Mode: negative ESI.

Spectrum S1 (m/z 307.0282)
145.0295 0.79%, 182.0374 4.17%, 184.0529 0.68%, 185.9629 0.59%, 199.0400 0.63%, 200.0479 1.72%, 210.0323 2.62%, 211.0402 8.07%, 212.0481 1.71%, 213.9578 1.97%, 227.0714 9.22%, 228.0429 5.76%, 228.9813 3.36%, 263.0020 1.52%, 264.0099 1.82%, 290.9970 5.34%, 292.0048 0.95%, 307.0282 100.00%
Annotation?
C14H12O6S, seen as [M-H]-; assigned to Sulisobenzone, COc1cc(O)c(C(=O)c2ccccc2)cc1S(=O)(=O)O. Class: Benzene and substituted derivatives.
Chance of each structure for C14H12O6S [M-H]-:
Sulisobenzone, COc1cc(O)c(C(=O)c2ccccc2)cc1S(=O)(=O)O, p=1.00
something else, p=0.00
